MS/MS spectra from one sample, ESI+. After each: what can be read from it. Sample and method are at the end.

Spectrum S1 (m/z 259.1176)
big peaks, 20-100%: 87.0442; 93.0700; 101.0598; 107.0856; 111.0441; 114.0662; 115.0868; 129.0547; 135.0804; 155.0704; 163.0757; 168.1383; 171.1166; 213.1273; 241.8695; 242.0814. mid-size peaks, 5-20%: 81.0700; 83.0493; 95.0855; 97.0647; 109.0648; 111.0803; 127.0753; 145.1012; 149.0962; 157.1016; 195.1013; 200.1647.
C12H19O6+; most likely C12H18O6 as [M+H]+. No structure assigned. RT = 5.1 min.
Assigned peaks: 81.0700 = C6H9+; 83.0493 = C5H7O+; 87.0442 = C4H7O2+; 93.0700 = C7H9+; 95.0855 = C7H11+; 97.0647 = C6H9O+; 101.0598 = C5H9O2+; 107.0856 = C8H11+; 109.0648 = C7H9O+; 111.0441 = C6H7O2+; 111.0803 = C7H11O+; 127.0753 = C7H11O2+; 129.0547 = C6H9O3+; 135.0804 = C9H11O+; 145.1012 = C11H13+; 149.0962 = C10H13O+; 155.0704 = C8H11O3+; 163.0757 = C10H11O2+ loss of C2H8O4; 195.1013 = C11H15O3+ loss of CH2O2 + H2O
Chance of each structure for C12H18O6 [M+H]+: 15% CC(=O)C1(C)CC2(O)OC(C)(C(C)=O)OC2(C)O1; 85% none of these

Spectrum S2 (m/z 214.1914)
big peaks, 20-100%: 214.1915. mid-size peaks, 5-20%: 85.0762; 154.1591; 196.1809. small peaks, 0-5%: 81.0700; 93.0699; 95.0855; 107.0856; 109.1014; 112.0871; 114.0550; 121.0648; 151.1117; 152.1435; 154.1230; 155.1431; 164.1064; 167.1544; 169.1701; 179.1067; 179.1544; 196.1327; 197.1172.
C11H24N3O+; most likely C11H23N3O as [M+H]+. No structure assigned. RT = 5.1 min.
Assigned peaks: 81.0700 = C6H9+; 85.0762 = C4H9N2+; 95.0855 = C7H11+; 109.1014 = C8H13+; 112.0871 = C5H10N3+; 152.1435 = C10H18N+ loss of CH6N2O; 154.1230 = C9H16NO+ loss of C2H8N2; 154.1591 = C10H20N+ loss of CH4N2O; 155.1431 = C10H19O+ loss of CH5N3; 167.1544 = C10H19N2+ loss of CH5NO; 169.1701 = C10H21N2+ loss of CH3NO; 179.1544 = C11H19N2+ loss of H2O + NH3; 196.1809 = C11H22N3+ loss of H2O; 214.1915 = C11H24N3O+ precursor

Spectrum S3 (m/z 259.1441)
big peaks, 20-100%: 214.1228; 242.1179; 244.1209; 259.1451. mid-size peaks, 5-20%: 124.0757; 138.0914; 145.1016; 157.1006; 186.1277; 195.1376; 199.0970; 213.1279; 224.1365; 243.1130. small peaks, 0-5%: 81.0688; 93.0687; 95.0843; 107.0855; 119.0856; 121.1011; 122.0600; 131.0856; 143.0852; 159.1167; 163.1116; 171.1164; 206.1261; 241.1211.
C15H19N2O2+; most likely C15H18N2O2 as [M+H]+. No structure assigned. RT = 6.1 min.
Assigned peaks: 107.0855 = C8H11+; 119.0856 = C9H11+; 121.1011 = C9H13+; 122.0600 = C7H8NO+; 124.0757 = C7H10NO+; 131.0856 = C10H11+; 138.0914 = C8H12NO+; 143.0852 = C11H11+; 145.1016 = C11H13+; 157.1006 = C12H13+; 159.1167 = C12H15+; 163.1116 = C11H15O+ loss of C4H4N2O; 171.1164 = C13H15+ loss of C2H4N2O2; 186.1277 = C13H16N+ loss of C2H3NO2; 214.1228 = C14H16NO+ loss of CH3NO; 242.1179 = C15H16NO2+ loss of NH3; 243.1130 = C14H15N2O2+ loss of CH4; 244.1209 = C14H16N2O2+•; 259.1451 = C15H19N2O2+ precursor

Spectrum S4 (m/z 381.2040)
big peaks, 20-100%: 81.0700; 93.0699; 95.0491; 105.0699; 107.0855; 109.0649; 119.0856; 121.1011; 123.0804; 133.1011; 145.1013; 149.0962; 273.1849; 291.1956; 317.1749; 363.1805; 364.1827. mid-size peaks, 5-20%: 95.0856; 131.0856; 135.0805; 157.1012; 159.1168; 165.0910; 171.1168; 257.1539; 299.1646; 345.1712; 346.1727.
The ion is C22H30NaO4+. Another ion of the same compound would help confirm this. RT = 6.7 min.
Assigned peaks: 81.0700 = C6H9+; 93.0699 = C7H9+; 95.0491 = C6H7O+; 95.0856 = C7H11+; 105.0699 = C8H9+; 107.0855 = C8H11+; 109.0649 = C7H9O+; 119.0856 = C9H11+; 121.1011 = C9H13+; 123.0804 = C8H11O+; 131.0856 = C10H11+; 133.1011 = C10H13+; 135.0805 = C9H11O+; 145.1013 = C11H13+; 149.0962 = C10H13O+; 157.1012 = C12H13+; 159.1168 = C12H15+; 165.0910 = C10H13O2+; 171.1168 = C13H15+; 257.1539 = C17H21O2+; 273.1849 = C18H25O2+; 291.1956 = C18H27O3+ loss of C4H3NaO; 299.1646 = C19H23O3+ loss of C3H7NaO; 317.1749 = C19H25O4+ loss of C3H5Na

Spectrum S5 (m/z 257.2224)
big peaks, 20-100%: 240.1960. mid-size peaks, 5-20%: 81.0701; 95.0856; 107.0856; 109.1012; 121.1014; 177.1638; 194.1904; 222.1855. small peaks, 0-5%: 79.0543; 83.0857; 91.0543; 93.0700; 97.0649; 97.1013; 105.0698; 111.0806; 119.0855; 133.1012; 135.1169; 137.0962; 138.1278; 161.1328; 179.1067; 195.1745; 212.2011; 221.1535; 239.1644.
C14H29N2O2+; most likely C14H28N2O2 as [M+H]+. No structure assigned. RT = 7.0 min.
Assigned peaks: 81.0701 = C6H9+; 93.0700 = C7H9+; 95.0856 = C7H11+; 107.0856 = C8H11+; 109.1012 = C8H13+; 119.0855 = C9H11+; 121.1014 = C9H13+; 133.1012 = C10H13+; 135.1169 = C10H15+; 137.0962 = C9H13O+; 161.1328 = C12H17+ loss of C2H12N2O2; 177.1638 = C13H21+ loss of CH8N2O2; 194.1904 = C13H24N+ loss of CH5NO2; 222.1855 = C14H24NO+ loss of H2O + NH3; 240.1960 = C14H26NO2+ loss of NH3
Chance of each structure: 44% tetradecanediamide, NC(=O)CCCCCCCCCCCCC(N)=O as [M+H]+; 7% 13-cyanotridecanoic acid, N#CCCCCCCCCCCCCC(=O)O as [M+NH4]+; 49% none of these

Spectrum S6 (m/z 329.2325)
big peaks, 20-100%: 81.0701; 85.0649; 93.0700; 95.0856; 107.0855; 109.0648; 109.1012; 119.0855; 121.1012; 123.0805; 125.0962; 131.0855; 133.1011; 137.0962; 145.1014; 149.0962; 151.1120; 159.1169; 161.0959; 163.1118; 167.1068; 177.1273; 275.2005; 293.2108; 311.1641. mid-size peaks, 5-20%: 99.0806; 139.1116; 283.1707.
The ion is C18H33O5+. RT = 7.5 min.
Assigned peaks: 81.0701 = C6H9+; 85.0649 = C5H9O+; 93.0700 = C7H9+; 95.0856 = C7H11+; 99.0806 = C6H11O+; 107.0855 = C8H11+; 109.0648 = C7H9O+; 109.1012 = C8H13+; 119.0855 = C9H11+; 121.1012 = C9H13+; 123.0805 = C8H11O+; 125.0962 = C8H13O+; 131.0855 = C10H11+; 133.1011 = C10H13+; 137.0962 = C9H13O+; 139.1116 = C9H15O+; 145.1014 = C11H13+; 149.0962 = C10H13O+; 151.1120 = C10H15O+; 159.1169 = C12H15+; 161.0959 = C11H13O+; 163.1118 = C11H15O+; 167.1068 = C10H15O2+; 177.1273 = C12H17O+; 275.2005 = C18H27O2+ loss of 3 H2O; 293.2108 = C18H29O3+ loss of 2 H2O

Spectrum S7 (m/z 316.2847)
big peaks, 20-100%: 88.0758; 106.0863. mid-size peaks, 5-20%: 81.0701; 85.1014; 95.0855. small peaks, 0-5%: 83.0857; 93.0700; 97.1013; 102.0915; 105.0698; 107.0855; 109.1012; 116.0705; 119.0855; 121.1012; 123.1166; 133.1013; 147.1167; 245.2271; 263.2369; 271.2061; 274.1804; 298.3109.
Level 3: related to the [M+H]+ ion of Thr-C14:0, CCCCCCCCCCCCCC(=O)NC(C(=O)O)C(C)O, with +H2 -O (-13.9793 Da). Formula C18H37NO3, [M+H]+. The link is tentative. RT = 9.6 min.
Assigned peaks: 81.0701 = C6H9+; 85.1014 = C6H13+; 88.0758 = C4H10NO+; 95.0855 = C7H11+; 97.1013 = C7H13+; 106.0863 = C4H12NO2+; 107.0855 = C8H11+; 109.1012 = C8H13+; 123.1166 = C9H15+

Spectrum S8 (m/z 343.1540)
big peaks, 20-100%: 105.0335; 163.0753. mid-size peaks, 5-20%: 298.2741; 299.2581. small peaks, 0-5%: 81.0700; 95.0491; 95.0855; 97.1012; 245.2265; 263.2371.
The ion is C20H23O5+. RT = 10.5 min.
Assigned peaks: 105.0335 = C7H5O+; 163.0753 = C10H11O2+

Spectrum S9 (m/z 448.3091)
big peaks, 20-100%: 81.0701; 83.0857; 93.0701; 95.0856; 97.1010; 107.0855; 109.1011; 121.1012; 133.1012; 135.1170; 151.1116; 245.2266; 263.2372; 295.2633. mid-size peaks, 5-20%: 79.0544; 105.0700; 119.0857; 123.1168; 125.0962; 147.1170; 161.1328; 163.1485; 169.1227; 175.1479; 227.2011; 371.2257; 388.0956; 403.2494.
Ion formula probably C23H46NO5S+. RT = 10.6 min.
Assigned peaks: 79.0544 = C6H7+; 81.0701 = C6H9+; 83.0857 = C6H11+; 93.0701 = C7H9+; 95.0856 = C7H11+; 97.1010 = C7H13+; 105.0700 = C8H9+; 107.0855 = C8H11+; 109.1011 = C8H13+; 119.0857 = C9H11+; 121.1012 = C9H13+; 123.1168 = C9H15+; 125.0962 = C8H13O+; 133.1012 = C10H13+; 135.1170 = C10H15+; 147.1170 = C11H15+; 151.1116 = C10H15O+; 161.1328 = C12H17+; 163.1485 = C12H19+; 169.1227 = C10H17O2+; 175.1479 = C13H19+; 227.2011 = C14H27O2+; 245.2266 = C18H29+; 263.2372 = C18H31O+; 295.2633 = C19H35O2+; 371.2257 = C20H35O4S+ loss of C3H11NO

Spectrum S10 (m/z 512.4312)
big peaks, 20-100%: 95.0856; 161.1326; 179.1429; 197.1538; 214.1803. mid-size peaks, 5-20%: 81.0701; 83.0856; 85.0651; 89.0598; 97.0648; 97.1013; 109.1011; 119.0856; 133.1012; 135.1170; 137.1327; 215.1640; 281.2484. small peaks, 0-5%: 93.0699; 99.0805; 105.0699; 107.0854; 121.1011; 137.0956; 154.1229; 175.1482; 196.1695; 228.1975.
The ion is C30H58NO5+. RT = 11.5 min.
Assigned peaks: 81.0701 = C6H9+; 83.0856 = C6H11+; 85.0651 = C5H9O+; 95.0856 = C7H11+; 97.0648 = C6H9O+; 97.1013 = C7H13+; 105.0699 = C8H9+; 109.1011 = C8H13+; 119.0856 = C9H11+; 121.1011 = C9H13+; 133.1012 = C10H13+; 135.1170 = C10H15+; 137.1327 = C10H17+; 161.1326 = C12H17+; 179.1429 = C12H19O+; 197.1538 = C12H21O2+; 214.1803 = C12H24NO2+; 215.1640 = C12H23O3+; 281.2484 = C18H33O2+

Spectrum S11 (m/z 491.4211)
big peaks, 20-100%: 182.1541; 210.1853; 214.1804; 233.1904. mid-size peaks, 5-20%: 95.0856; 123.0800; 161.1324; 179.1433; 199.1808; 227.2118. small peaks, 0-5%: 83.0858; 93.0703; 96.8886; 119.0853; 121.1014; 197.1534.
The ion is C30H55N2O3+. Another ion of the same compound would help confirm this. RT = 11.7 min.
Assigned peaks: 83.0858 = C6H11+; 93.0703 = C7H9+; 95.0856 = C7H11+; 119.0853 = C9H11+; 121.1014 = C9H13+; 123.0800 = C8H11O+; 161.1324 = C12H17+; 179.1433 = C12H19O+; 182.1541 = C11H20NO+; 197.1534 = C12H21O2+; 199.1808 = C11H23N2O+; 210.1853 = C13H24NO+; 214.1804 = C12H24NO2+; 227.2118 = C13H27N2O+; 233.1904 = C16H25O+

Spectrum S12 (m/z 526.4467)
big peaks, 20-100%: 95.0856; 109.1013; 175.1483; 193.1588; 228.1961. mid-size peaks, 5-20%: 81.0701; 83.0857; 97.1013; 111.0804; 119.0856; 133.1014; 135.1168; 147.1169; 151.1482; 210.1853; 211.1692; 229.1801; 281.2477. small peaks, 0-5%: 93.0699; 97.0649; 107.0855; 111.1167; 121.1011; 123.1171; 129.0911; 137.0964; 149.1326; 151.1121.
The ion is best explained as C31H60NO5+. RT = 11.7 min.
Assigned peaks: 81.0701 = C6H9+; 83.0857 = C6H11+; 93.0699 = C7H9+; 95.0856 = C7H11+; 97.0649 = C6H9O+; 97.1013 = C7H13+; 107.0855 = C8H11+; 109.1013 = C8H13+; 111.0804 = C7H11O+; 111.1167 = C8H15+; 119.0856 = C9H11+; 123.1171 = C9H15+; 133.1014 = C10H13+; 135.1168 = C10H15+; 137.0964 = C9H13O+; 147.1169 = C11H15+; 149.1326 = C11H17+; 151.1482 = C11H19+; 175.1483 = C13H19+; 193.1588 = C13H21O+; 210.1853 = C13H24NO+; 211.1692 = C13H23O2+; 228.1961 = C13H26NO2+; 229.1801 = C13H25O3+; 281.2477 = C18H33O2+

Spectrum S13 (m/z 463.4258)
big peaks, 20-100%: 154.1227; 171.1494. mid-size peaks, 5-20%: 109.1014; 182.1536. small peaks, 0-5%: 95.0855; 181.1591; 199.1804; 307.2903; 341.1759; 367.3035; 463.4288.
The ion is C29H55N2O2+. RT = 11.8 min.
Assigned peaks: 109.1014 = C8H13+; 154.1227 = C9H16NO+; 171.1494 = C9H19N2O+; 181.1591 = C12H21O+; 182.1536 = C11H20NO+; 199.1804 = C11H23N2O+; 463.4288 = C29H55N2O2+ precursor

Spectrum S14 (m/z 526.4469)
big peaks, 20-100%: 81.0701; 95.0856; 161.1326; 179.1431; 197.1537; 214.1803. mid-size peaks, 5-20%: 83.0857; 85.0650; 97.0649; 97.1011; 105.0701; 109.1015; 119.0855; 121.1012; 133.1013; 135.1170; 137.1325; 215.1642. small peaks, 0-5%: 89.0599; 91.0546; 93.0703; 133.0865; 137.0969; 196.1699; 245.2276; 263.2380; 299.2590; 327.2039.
The ion is C31H60NO5+. RT = 12.2 min.
Assigned peaks: 81.0701 = C6H9+; 83.0857 = C6H11+; 85.0650 = C5H9O+; 95.0856 = C7H11+; 97.0649 = C6H9O+; 97.1011 = C7H13+; 105.0701 = C8H9+; 109.1015 = C8H13+; 119.0855 = C9H11+; 121.1012 = C9H13+; 133.1013 = C10H13+; 135.1170 = C10H15+; 137.1325 = C10H17+; 161.1326 = C12H17+; 179.1431 = C12H19O+; 197.1537 = C12H21O2+; 214.1803 = C12H24NO2+; 215.1642 = C12H23O3+; 299.2590 = C18H35O3+

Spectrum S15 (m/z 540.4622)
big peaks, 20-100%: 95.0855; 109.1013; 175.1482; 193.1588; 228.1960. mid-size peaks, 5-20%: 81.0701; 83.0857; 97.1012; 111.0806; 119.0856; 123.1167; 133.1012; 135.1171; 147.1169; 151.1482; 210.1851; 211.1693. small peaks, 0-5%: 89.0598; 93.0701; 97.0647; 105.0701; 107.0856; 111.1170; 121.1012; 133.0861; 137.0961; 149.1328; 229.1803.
Ion formula probably C32H62NO5+. RT = 12.6 min.
Assigned peaks: 81.0701 = C6H9+; 83.0857 = C6H11+; 95.0855 = C7H11+; 97.0647 = C6H9O+; 97.1012 = C7H13+; 109.1013 = C8H13+; 111.0806 = C7H11O+; 119.0856 = C9H11+; 121.1012 = C9H13+; 123.1167 = C9H15+; 133.1012 = C10H13+; 135.1171 = C10H15+; 137.0961 = C9H13O+; 147.1169 = C11H15+; 151.1482 = C11H19+; 175.1482 = C13H19+; 193.1588 = C13H21O+; 210.1851 = C13H24NO+; 211.1693 = C13H23O2+; 228.1960 = C13H26NO2+; 229.1803 = C13H25O3+

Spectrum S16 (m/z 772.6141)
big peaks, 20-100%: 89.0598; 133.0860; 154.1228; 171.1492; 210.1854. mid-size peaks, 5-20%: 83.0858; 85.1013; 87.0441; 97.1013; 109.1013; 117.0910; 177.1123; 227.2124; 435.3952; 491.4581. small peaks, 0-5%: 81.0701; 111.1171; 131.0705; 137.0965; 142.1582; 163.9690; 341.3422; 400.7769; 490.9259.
The ion is C40H86NO12+. RT = 12.7 min.
Assigned peaks: 83.0858 = C6H11+; 85.1013 = C6H13+; 87.0441 = C4H7O2+; 89.0598 = C4H9O2+; 97.1013 = C7H13+; 109.1013 = C8H13+; 111.1171 = C8H15+; 117.0910 = C6H13O2+; 133.0860 = C6H13O3+; 154.1228 = C9H16NO+; 177.1123 = C8H17O4+; 210.1854 = C13H24NO+

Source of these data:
Source given for the study: environmental samples
Acquired on: Q Exactive
Study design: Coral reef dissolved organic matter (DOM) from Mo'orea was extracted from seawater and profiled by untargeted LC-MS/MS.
Material: seawater DOM (PPL extract)
Method: Q Exactive LC-MS/MS, PPL extract
Setting: coral reef, Mo'orea
Dataset: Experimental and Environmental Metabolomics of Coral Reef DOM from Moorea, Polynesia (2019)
